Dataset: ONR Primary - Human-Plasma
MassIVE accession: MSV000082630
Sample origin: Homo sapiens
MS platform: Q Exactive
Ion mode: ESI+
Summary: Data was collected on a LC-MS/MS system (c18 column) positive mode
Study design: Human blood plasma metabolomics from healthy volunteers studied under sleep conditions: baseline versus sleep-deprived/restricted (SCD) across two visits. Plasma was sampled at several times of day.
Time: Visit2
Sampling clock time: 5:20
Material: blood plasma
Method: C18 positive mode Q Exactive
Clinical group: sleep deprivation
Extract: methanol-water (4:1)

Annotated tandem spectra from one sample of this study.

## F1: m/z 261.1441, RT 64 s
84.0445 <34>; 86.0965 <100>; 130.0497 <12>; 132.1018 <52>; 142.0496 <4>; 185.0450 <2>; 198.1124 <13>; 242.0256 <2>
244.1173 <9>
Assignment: [M+H]+, C11H20N2O5, C(N)(CCC(O)=NC(CC(C)C)C(=O)O)C(=O)O, gamma-Glutamylleucine [level 2] Regioisomers cannot be ruled out by MS2.
Annotated peaks: 84.0445 C4H6NO+; 86.0965 C5H12N+; 130.0497 C5H8NO3+; 132.1018 C6H14NO2+; 142.0496 C6H8NO3+; 198.1124 C10H16NO3+ (CH5NO2 lost); 244.1173 C11H18NO5+ (NH3 lost)

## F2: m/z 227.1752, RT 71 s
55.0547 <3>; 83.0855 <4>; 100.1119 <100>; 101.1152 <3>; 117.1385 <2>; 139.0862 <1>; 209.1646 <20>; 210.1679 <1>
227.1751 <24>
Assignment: Composition C12H23N2O2+; not identified further. Confidence 1.00.
Annotated peaks: 83.0855 C6H11+; 100.1119 C6H14N+; 209.1646 C12H21N2O+ (H2O lost); 227.1751 C12H23N2O2+ (precursor)

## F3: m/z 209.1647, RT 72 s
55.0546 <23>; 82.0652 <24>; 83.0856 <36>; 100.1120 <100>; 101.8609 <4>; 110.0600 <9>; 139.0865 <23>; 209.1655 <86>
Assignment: Composition C12H21N2O+; not identified further. Confidence 1.00.
Annotated peaks: 55.0546 C4H7+; 82.0652 C5H8N+; 83.0856 C6H11+; 100.1120 C6H14N+; 110.0600 C6H8NO+ (C6H13N lost); 139.0865 C7H11N2O+ (C5H10 lost); 209.1655 C12H21N2O+ (precursor)

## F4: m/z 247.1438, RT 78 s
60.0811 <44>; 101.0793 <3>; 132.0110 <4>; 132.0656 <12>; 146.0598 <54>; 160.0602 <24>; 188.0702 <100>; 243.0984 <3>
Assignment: Composition C14H19N2O2+; not identified further. Likely class: Carboxylic acids and derivatives. Confidence 1.00.
Annotated peaks: 60.0811 C3H10N+; 146.0598 C9H8NO+; 188.0702 C11H10NO2+ (C3H9N lost)

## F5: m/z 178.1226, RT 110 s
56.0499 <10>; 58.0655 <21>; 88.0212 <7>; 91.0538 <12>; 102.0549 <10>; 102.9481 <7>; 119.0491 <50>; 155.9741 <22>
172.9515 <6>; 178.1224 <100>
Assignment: Composition C11H16NO+; not identified further. Confidence 1.00.
Chance of each structure for C11H16NO [M]+: 0.23 trimethyl(phenacyl)azanium, C[N+](C)(C)CC(=O)c1ccccc1; 0.18 (3-formylphenyl)methyl-trimethylazanium, C[N+](C)(C)Cc1cccc(C=O)c1; 0.17 (2-formylphenyl)methyl-trimethylazanium, C[N+](C)(C)Cc1ccccc1C=O; 0.04 (4-formylphenyl)methyl-trimethylazanium, C[N+](C)(C)Cc1ccc(C=O)cc1; 0.38 none of these
Annotated peaks: 56.0499 C3H6N+; 58.0655 C3H8N+; 91.0538 C7H7+ (C4H9NO lost); 119.0491 C8H7O+ (C3H9N lost); 178.1224 C11H16NO+ (precursor)

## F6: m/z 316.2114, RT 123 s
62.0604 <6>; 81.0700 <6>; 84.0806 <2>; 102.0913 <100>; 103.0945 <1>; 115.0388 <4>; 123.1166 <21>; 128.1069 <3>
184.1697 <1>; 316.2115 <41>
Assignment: Ion C16H30NO5+, likely [M+H]+ of C16H29NO5; structure open. Confidence 0.91.
Chance of each structure for C16H29NO5 [M+H]+: 0.11 COC(=O)CCC(=O)OCCN1C(C)(C)CC(O)CC1(C)C; 0.03 CC1(C)CC(OC(=O)CCCC(=O)O)CC(C)(C)N1CCO (in silico); 0.03 COC(=O)CCC(=O)OC1CC(C)(C)N(CCO)C(C)(C)C1 (in silico); 0.83 none of these
Annotated peaks: 62.0604 C2H8NO+; 81.0700 C6H9+; 102.0913 C5H12NO+; 115.0388 C5H7O3+; 123.1166 C9H15+; 316.2115 C16H30NO5+ (precursor)

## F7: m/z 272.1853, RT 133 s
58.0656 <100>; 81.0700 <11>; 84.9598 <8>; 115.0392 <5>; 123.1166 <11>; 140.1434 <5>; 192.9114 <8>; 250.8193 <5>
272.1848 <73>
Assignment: Ion C14H26NO4+, likely [M+H]+ of C14H25NO4; structure open. Likely class: Fatty Acyls. Confidence 0.96.
Chance of each structure for C14H25NO4 [M+H]+: 0.25 COC(=O)CCC(=O)OC1CC(C)(C)NC(C)(C)C1; 0.23 CC1(C)CC(OC(=O)CCCC(=O)O)CC(C)(C)N1; 0.04 CC(CC(=O)OC1CC(C)(C)NC(C)(C)C1)C(=O)O; 0.48 none of these
Annotated peaks: 58.0656 C3H8N+; 81.0700 C6H9+; 115.0392 C5H7O3+; 123.1166 C9H15+; 140.1434 C9H18N+; 272.1848 C14H26NO4+ (precursor)

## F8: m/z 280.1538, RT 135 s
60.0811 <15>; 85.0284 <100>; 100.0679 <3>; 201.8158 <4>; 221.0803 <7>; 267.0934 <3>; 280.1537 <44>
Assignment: Composition C15H22NO4+; not identified further. Likely class: Fatty Acyls. Confidence 1.00.
Annotated peaks: 60.0811 C3H10N+; 85.0284 C4H5O2+; 221.0803 C12H13O4+ (C3H9N lost); 280.1537 C15H22NO4+ (precursor)

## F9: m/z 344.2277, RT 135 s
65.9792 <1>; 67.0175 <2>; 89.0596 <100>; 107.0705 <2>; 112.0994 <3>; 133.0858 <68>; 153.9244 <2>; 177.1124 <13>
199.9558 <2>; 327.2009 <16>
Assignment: [M+NH4]+ of C14H30O8: heptaethylene glycol, OCCOCCOCCOCCOCCOCCOCCO. Likely class: Organooxygen compounds. Confidence 0.95.
Chance of each structure for C14H30O8 [M+NH4]+: 0.95 heptaethylene glycol, OCCOCCOCCOCCOCCOCCOCCO; 0.05 none of these
Annotated peaks: 89.0596 C4H9O2+ (*CCOCCO); 133.0858 C6H13O3+ (*CCOCCOCCO); 177.1124 C8H17O4+ (*CCOCCOCCOCCO); 327.2009 C14H31O8+ (NH3 lost)

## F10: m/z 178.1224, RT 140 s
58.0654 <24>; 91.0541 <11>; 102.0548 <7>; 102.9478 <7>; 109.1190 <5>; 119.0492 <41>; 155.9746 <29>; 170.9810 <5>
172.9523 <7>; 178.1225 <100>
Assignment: Composition C11H16NO+; not identified further. Confidence 1.00.
Chance of each structure for C11H16NO [M]+: 0.23 trimethyl(phenacyl)azanium, C[N+](C)(C)CC(=O)c1ccccc1; 0.18 (3-formylphenyl)methyl-trimethylazanium, C[N+](C)(C)Cc1cccc(C=O)c1; 0.17 (2-formylphenyl)methyl-trimethylazanium, C[N+](C)(C)Cc1ccccc1C=O; 0.04 (4-formylphenyl)methyl-trimethylazanium, C[N+](C)(C)Cc1ccc(C=O)cc1; 0.38 none of these
Annotated peaks: 58.0654 C3H8N+; 91.0541 C7H7+ (C4H9NO lost); 119.0492 C8H7O+ (C3H9N lost); 178.1225 C11H16NO+ (precursor)

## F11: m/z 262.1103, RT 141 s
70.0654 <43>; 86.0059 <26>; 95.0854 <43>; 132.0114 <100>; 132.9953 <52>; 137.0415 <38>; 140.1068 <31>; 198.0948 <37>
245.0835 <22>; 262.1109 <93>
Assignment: Ion C11H20NO4S+, likely [M+H]+ of C11H19NO4S; structure open. Confidence 0.87.
Chance of each structure for C11H19NO4S [M+H]+: 0.19 O=C(O)CCCCCCC1NC(C(=O)O)CS1 (in silico); 0.81 none of these
Annotated peaks: 70.0654 C4H8N+; 86.0059 C3H4NS+; 95.0854 C7H11+; 132.0114 C4H6NO2S+; 132.9953 C4H5O3S+; 137.0415 C8H9S+; 140.1068 C8H14NO+; 198.0948 C10H16NOS+ (CH2O2 + H2O lost); 245.0835 C11H17O4S+ (NH3 lost); 262.1109 C11H20NO4S+ (precursor)

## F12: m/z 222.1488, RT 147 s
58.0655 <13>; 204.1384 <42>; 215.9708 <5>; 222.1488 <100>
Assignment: Composition C13H20NO2+; not identified further. Confidence 0.97.
Annotated peaks: 58.0655 C3H8N+; 204.1384 C13H18NO+ (H2O lost); 222.1488 C13H20NO2+ (precursor)

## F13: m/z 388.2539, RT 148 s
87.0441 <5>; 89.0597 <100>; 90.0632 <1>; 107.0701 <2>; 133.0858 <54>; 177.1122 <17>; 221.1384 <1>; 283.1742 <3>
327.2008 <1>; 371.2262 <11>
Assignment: [M+NH4]+ of C16H34O9: Octaethylene glycol, OCCOCCOCCOCCOCCOCCOCCOCCO. Confidence 0.90.
Chance of each structure for C16H34O9 [M+NH4]+: 0.90 Octaethylene glycol, OCCOCCOCCOCCOCCOCCOCCOCCO; 0.10 none of these
Annotated peaks: 87.0441 C4H7O2+; 89.0597 C4H9O2+ (*CCOCCO); 133.0858 C6H13O3+ (*CCOCCOCCO); 177.1122 C8H17O4+ (*CCOCCOCCOCCO); 371.2262 C16H35O9+ (NH3 lost)

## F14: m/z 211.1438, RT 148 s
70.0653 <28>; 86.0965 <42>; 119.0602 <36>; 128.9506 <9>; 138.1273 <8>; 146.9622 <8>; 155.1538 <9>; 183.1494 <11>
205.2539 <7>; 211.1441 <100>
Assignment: Composition C11H19N2O2+; not identified further. Confidence 1.00.
Chance of each structure for C11H18N2O2 [M+H]+: 0.17 Cyclo(proline-leucine), CC(C)CC1NC(=O)C2CCCN2C1=O; 0.83 none of these
Annotated peaks: 70.0653 C4H8N+; 86.0965 C5H12N+; 138.1273 C9H16N+ (C2H3NO2 lost); 155.1538 C9H19N2+ (C2O2 lost); 183.1494 C10H19N2O+ (CO lost); 211.1441 C11H19N2O2+ (precursor)

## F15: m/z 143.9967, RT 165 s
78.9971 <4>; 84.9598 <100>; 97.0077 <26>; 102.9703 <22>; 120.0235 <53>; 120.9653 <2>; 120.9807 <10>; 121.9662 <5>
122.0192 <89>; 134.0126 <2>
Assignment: Unassigned.

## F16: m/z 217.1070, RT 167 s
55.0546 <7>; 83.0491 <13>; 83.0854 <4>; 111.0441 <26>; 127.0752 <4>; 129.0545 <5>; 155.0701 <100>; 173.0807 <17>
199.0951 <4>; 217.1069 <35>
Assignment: Ion C10H17O5+, likely [M+H]+ of C10H16O5; structure open. Confidence 0.81.
Chance of each structure: 0.30 Lactone G (AA-DEG), O=C1CCCCC(=O)OCCOCCO1 as [M+H]+; 0.17 bis(2-hydroxyethyl) hexanedioate, O=C(CCCCC(=O)OCCO)OCCO as [M+H-H2O]+; 0.53 none of these
Annotated peaks: 55.0546 C4H7+; 83.0491 C5H7O+; 83.0854 C6H11+; 111.0441 C6H7O2+; 129.0545 C6H9O3+ (C4H8O2 lost); 155.0701 C8H11O3+ (C2H6O2 lost); 173.0807 C8H13O4+ (C2H4O lost); 217.1069 C10H17O5+ (precursor)

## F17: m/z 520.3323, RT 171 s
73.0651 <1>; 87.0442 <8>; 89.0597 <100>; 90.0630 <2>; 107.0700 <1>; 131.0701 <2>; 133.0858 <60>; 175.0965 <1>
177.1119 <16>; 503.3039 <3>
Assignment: C22H46O12, seen as [M+NH4]+. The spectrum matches undecaethylene glycol, OCCOCCOCCOCCOCCOCCOCCOCCOCCOCCOCCO (MSI level 2). A positional isomer or stereoisomer could give the same spectrum.
Annotated peaks: 73.0651 C4H9O+; 87.0442 C4H7O2+; 89.0597 C4H9O2+ (*CCOCCO); 131.0701 C6H11O3+; 133.0858 C6H13O3+ (*CCOCCOCCO); 175.0965 C8H15O4+; 177.1119 C8H17O4+ (*CCOCCOCCOCCO)

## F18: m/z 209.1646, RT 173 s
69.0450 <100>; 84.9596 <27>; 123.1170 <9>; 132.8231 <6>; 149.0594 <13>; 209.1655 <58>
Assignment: Ion C12H21N2O+, likely [M+H]+ of C12H20N2O; structure open. Confidence 0.97.
Chance of each structure for C12H20N2O [M+H]+: 0.40 1-imidazol-1-ylnonan-1-one, CCCCCCCCC(=O)n1ccnc1; 0.04 3-imidazol-1-yl-4-propan-2-ylcyclohexan-1-ol, CC(C)C1CCC(O)CC1n1ccnc1; 0.03 1-cyclohexyl-3-imidazol-1-ylpropan-2-ol, OC(CC1CCCCC1)Cn1ccnc1; 0.53 none of these
Annotated peaks: 69.0450 C3H5N2+; 123.1170 C9H15+ (C3H6N2O lost); 209.1655 C12H21N2O+ (precursor)

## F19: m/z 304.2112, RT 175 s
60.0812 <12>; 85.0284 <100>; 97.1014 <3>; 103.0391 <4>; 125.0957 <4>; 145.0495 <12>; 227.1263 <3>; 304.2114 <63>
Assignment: CAR 8:0;O, C15H29NO5, [M+H]+; acylcarnitine by its class-specific fragments. The places of the oxygens and of any double bond are not determined.
Annotated peaks: 60.0812 C3H10N+; 85.0284 C4H5O2+; 125.0957 C8H13O+; 145.0495 C6H9O4+; 304.2114 C15H30NO5+ (precursor)

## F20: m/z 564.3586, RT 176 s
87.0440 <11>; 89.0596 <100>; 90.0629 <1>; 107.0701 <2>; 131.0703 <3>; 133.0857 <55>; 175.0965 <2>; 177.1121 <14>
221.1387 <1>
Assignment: Tentative: dodecaethylene glycol (C24H50O13, [M+NH4]+), OCCOCCOCCOCCOCCOCCOCCOCCOCCOCCOCCOCCO, or a close isomer. (Organic oxygen compounds > Organooxygen compounds).
Annotated peaks: 87.0440 C4H7O2+; 89.0596 C4H9O2+; 131.0703 C6H11O3+; 133.0857 C6H13O3+; 175.0965 C8H15O4+; 177.1121 C8H17O4+; 221.1387 C10H21O5+

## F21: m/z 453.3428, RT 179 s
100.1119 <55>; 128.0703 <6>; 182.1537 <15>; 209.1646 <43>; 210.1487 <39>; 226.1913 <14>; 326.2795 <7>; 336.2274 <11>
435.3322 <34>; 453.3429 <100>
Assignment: Composition C24H45N4O4+; not identified further. Likely class: Lactams. Confidence 1.00.
Annotated peaks: 100.1119 C6H14N+; 128.0703 C6H10NO2+; 182.1537 C11H20NO+; 209.1646 C12H21N2O+; 210.1487 C12H20NO2+; 226.1913 C12H24N3O+; 326.2795 C18H36N3O2+; 336.2274 C18H30N3O3+; 435.3322 C24H43N4O3+ (H2O lost); 453.3429 C24H45N4O4+ (precursor)

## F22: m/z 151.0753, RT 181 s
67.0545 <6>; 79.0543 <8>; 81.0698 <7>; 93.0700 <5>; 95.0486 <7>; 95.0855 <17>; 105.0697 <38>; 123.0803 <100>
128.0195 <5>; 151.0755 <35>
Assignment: Composition C9H11O2+; not identified further. Confidence 1.00.
Chance of each structure for C9H12O3 [M+H-H2O]+: 0.12 4-(cyclopenten-1-yl)-4-oxobutanoic acid, O=C(O)CCC(=O)C1=CCCC1; 0.08 3-(4-oxocyclohex-2-en-1-yl)propanoic acid, O=C(O)CCC1C=CC(=O)CC1; 0.80 none of these
Annotated peaks: 67.0545 C5H7+ (C4H4O2 lost); 79.0543 C6H7+ (C3H4O2 lost); 81.0698 C6H9+ (C3H2O2 lost); 93.0700 C7H9+ (C2H2O2 lost); 95.0486 C6H7O+ (C3H4O lost); 95.0855 C7H11+ (C2O2 lost); 105.0697 C8H9+ (CH2O2 lost); 123.0803 C8H11O+ (CO lost); 151.0755 C9H11O2+ (precursor)

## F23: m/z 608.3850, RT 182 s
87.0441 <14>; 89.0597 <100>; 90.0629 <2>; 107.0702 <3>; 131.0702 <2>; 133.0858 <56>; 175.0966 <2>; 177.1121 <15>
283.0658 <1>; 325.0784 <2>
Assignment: [M+NH4]+ of C26H54O14: HO-PEG13-OH, OCCOCCOCCOCCOCCOCCOCCOCCOCCOCCOCCOCCOCCO. Likely class: Organooxygen compounds. Confidence 0.97.
Chance of each structure for C26H54O14 [M+NH4]+: 0.97 HO-PEG13-OH, OCCOCCOCCOCCOCCOCCOCCOCCOCCOCCOCCOCCOCCO; 0.03 none of these
Annotated peaks: 87.0441 C4H7O2+; 89.0597 C4H9O2+ (*CCOCCO); 133.0858 C6H13O3+ (*CCOCCOCCO); 177.1121 C8H17O4+ (*CCOCCOCCOCCO)

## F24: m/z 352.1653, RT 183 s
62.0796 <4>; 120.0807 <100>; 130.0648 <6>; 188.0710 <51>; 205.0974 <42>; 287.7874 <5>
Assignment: [M+H]+ of C20H21N3O3: H-phe-trp-oh, NC(Cc1ccccc1)C(=O)NC(Cc1c[nH]c2ccccc12)C(=O)O, or an isomer much like it. Confidence 0.99.
Chance of each structure for C20H21N3O3 [M+H]+: 0.99 H-phe-trp-oh, NC(Cc1ccccc1)C(=O)NC(Cc1c[nH]c2ccccc12)C(=O)O; 0.01 none of these
Annotated peaks: 120.0807 C8H10N+; 130.0648 C9H8N+; 188.0710 C11H10NO2+; 205.0974 C11H13N2O2+

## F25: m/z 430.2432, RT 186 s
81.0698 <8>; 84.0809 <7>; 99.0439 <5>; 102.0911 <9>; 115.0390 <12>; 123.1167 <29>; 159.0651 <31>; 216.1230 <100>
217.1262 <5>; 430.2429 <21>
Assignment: Composition C21H36NO8+; not identified further. Confidence 0.99.
Annotated peaks: 81.0698 C6H9+; 84.0809 C5H10N+; 99.0439 C5H7O2+; 102.0911 C5H12NO+; 115.0390 C5H7O3+; 123.1167 C9H15+; 159.0651 C7H11O4+; 216.1230 C10H18NO4+; 430.2429 C21H36NO8+ (precursor)

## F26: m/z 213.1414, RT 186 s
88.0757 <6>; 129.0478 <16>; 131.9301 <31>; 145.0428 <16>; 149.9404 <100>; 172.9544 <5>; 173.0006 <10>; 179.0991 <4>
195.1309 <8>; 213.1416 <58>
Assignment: Not annotated.

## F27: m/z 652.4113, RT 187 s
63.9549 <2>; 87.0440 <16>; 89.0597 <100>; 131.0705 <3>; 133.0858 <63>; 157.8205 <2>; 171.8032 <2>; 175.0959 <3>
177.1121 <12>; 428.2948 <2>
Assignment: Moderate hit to HO-PEG14-OH, OCCOCCOCCOCCOCCOCCOCCOCCOCCOCCOCCOCCOCCOCCO; C28H58O15 as [M+NH4]+. The formula is firmer than the structure.
Annotated peaks: 87.0440 C4H7O2+; 89.0597 C4H9O2+; 131.0705 C6H11O3+; 133.0858 C6H13O3+; 175.0959 C8H15O4+; 177.1121 C8H17O4+

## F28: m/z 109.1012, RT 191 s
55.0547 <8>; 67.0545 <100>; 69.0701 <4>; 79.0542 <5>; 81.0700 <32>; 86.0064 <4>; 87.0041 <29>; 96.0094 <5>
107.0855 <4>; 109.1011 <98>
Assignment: Composition C8H13+; not identified further. Confidence 1.00.
Annotated peaks: 55.0547 C4H7+ (C4H6 lost); 67.0545 C5H7+ (C3H6 lost); 79.0542 C6H7+ (C2H6 lost); 81.0700 C6H9+ (C2H4 lost); 109.1011 C8H13+ (precursor)

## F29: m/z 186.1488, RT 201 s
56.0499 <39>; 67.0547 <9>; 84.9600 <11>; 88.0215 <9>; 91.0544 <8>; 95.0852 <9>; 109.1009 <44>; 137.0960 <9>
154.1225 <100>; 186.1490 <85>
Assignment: Composition C10H20NO2+; not identified further. Confidence 1.00.
Annotated peaks: 56.0499 C3H6N+; 67.0547 C5H7+; 91.0544 C7H7+ (C3H13NO2 lost); 95.0852 C7H11+ (C3H9NO2 lost); 109.1009 C8H13+ (C2H7NO2 lost); 137.0960 C9H13O+ (CH7NO lost); 154.1225 C9H16NO+ (CH4O lost); 186.1490 C10H20NO2+ (precursor)

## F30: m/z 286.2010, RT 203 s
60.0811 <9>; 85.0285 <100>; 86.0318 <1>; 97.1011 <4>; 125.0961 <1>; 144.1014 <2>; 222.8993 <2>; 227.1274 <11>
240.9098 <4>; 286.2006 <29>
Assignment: Composition C15H28NO4+; not identified further. Confidence 1.00.
Annotated peaks: 60.0811 C3H10N+; 85.0285 C4H5O2+; 227.1274 C12H19O4+ (C3H9N lost); 286.2006 C15H28NO4+ (precursor)

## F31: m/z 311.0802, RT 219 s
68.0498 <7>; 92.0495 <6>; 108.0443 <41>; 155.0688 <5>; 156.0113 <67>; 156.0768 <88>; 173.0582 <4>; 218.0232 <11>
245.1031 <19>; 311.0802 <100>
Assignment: [M+H]+ of Sulfadimethoxine (C12H14N4O4S); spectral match. COc1cc(NS(=O)(=O)c2ccc(N)cc2)nc(OC)n1. Compound class: Benzenoids > Benzene and substituted derivatives.
Annotated peaks: 92.0495 C6H6N+ (*c1ccc(N)cc1); 108.0443 C6H6NO+; 156.0113 C6H6NO2S+ (*S(=O)(=O)c1ccc(N)cc1); 156.0768 C6H10N3O2+ (*Nc1cc(OC)nc(OC)n1); 218.0232 C6H8N3O4S+ (*S(=O)(=O)Nc1cc(OC)nc(OC)n1); 245.1031 C12H13N4O2+ (H2O2S lost); 311.0802 C12H15N4O4S+ (precursor)

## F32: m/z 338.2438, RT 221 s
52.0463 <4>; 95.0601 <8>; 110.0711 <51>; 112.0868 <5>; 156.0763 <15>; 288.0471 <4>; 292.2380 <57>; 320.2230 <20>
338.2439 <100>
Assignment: Ion C18H32N3O3+, likely [M+H]+ of C18H31N3O3; structure open. Likely class: Carboxylic acids and derivatives. Confidence 0.97.
Chance of each structure for C18H31N3O3 [M+H]+: 0.26 2-(dodecanoylamino)-3-(1H-imidazol-5-yl)propanoic acid, CCCCCCCCCCCC(=O)NC(Cc1cnc[nH]1)C(=O)O; 0.74 none of these
Annotated peaks: 95.0601 C5H7N2+; 110.0711 C5H8N3+; 112.0868 C5H10N3+; 156.0763 C6H10N3O2+; 292.2380 C17H30N3O+ (CH2O2 lost); 338.2439 C18H32N3O3+ (precursor)

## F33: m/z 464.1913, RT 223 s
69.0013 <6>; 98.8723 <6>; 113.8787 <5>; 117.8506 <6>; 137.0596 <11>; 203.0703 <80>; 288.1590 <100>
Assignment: Ion C23H30NO9+, likely [M+H]+ of C23H29NO9; structure open. Likely class: Organooxygen compounds. Confidence 0.97.
Chance of each structure for C23H29NO9 [M+H]+: 0.21 COc1cc(C=CC=CC(=O)N2CCCCC2)ccc1OC1OC(C(=O)O)C(O)C(O)C1O (in silico); 0.03 COc1ccc(C=CC=CC(=O)N2CCCCC2)cc1OC1OC(C(=O)O)C(O)C(O)C1O (in silico); 0.76 none of these
Annotated peaks: 137.0596 C8H9O2+; 203.0703 C12H11O3+; 288.1590 C17H22NO3+

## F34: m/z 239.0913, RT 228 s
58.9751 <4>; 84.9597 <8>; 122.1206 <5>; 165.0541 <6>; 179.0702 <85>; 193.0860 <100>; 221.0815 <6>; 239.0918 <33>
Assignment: Ion C12H15O5+, likely [M+H]+ of C12H14O5; structure open. Confidence 0.96.
Chance of each structure for C12H14O5 [M+H]+: 0.25 3-carboxy-4-methyl-5-propylene-2-furanpropanoic acid, CC=Cc1oc(CCC(=O)O)c(C(=O)O)c1C; 0.14 3,4-dimethyl-5-carboxyethyl-2-furanacrylic acid, Cc1c(C=CC(=O)O)oc(CCC(=O)O)c1C; 0.04 CC1=CC(=O)C(CC(=O)O)(CC(=O)O)C(C)=C1; 0.03 CC1=CC=C(C)C(CC(=O)O)(CC(=O)O)C1=O; 0.54 none of these
Annotated peaks: 165.0541 C9H9O3+ (C3H6O2 lost); 179.0702 C10H11O3+ (C2H4O2 lost); 193.0860 C11H13O3+ (CH2O2 lost); 221.0815 C12H13O4+ (H2O lost); 239.0918 C12H15O5+ (precursor)

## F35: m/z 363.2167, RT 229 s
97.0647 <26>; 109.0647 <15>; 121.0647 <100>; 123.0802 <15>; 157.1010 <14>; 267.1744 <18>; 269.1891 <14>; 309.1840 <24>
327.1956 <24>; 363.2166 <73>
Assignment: Hydrocortisone, C21H30O5, [M+H]+, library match (level 2). SMILES CC12CCC(=O)C=C1CCC1C2C(O)CC2(C)C1CCC2(O)C(=O)CO. Compound class: Lipids and lipid-like molecules / Steroids and steroid derivatives.
Annotated peaks: 97.0647 C6H9O+; 109.0647 C7H9O+; 121.0647 C8H9O+; 123.0802 C8H11O+; 157.1010 C12H13+; 267.1744 C19H23O+ (C2H8O4 lost); 269.1891 C19H25O+ (C2H6O4 lost); 309.1840 C21H25O2+ (3 H2O lost); 327.1956 C21H27O3+ (2 H2O lost); 363.2166 C21H31O5+ (precursor)

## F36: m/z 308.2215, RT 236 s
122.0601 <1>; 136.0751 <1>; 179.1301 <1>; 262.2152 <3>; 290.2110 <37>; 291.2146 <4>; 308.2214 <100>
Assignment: Ion C18H30NO3+, likely [M+H]+ of C18H29NO3; structure open. Confidence 0.99.
Chance of each structure for C18H29NO3 [M+H]+: 0.06 1-hydroxy-12-(5-hydroxy-6-methylpyridin-2-yl)dodecan-6-one, Cc1nc(CCCCCCC(=O)CCCCCO)ccc1O; 0.04 12-(4-hydroxyanilino)dodecanoic acid, O=C(O)CCCCCCCCCCCNc1ccc(O)cc1; 0.03 O=C(O)CC1(CN2CC3(CCCCC3)CC2=O)CCCCC1; 0.87 none of these
Annotated peaks: 290.2110 C18H28NO2+ (H2O lost); 308.2214 C18H30NO3+ (precursor)

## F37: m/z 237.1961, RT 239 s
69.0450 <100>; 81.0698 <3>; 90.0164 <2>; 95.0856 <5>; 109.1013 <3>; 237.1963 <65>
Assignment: Ion C14H25N2O+, likely [M+H]+ of C14H24N2O; structure open. Confidence 0.98.
Annotated peaks: 69.0450 C3H5N2+; 95.0856 C7H11+; 237.1963 C14H25N2O+ (precursor)

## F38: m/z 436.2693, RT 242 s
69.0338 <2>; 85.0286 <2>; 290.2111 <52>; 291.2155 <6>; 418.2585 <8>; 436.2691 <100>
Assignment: Ion formula probably C24H38NO6+. Confidence 0.77.
Annotated peaks: 290.2111 C18H28NO2+; 418.2585 C24H36NO5+ (H2O lost); 436.2691 C24H38NO6+ (precursor)
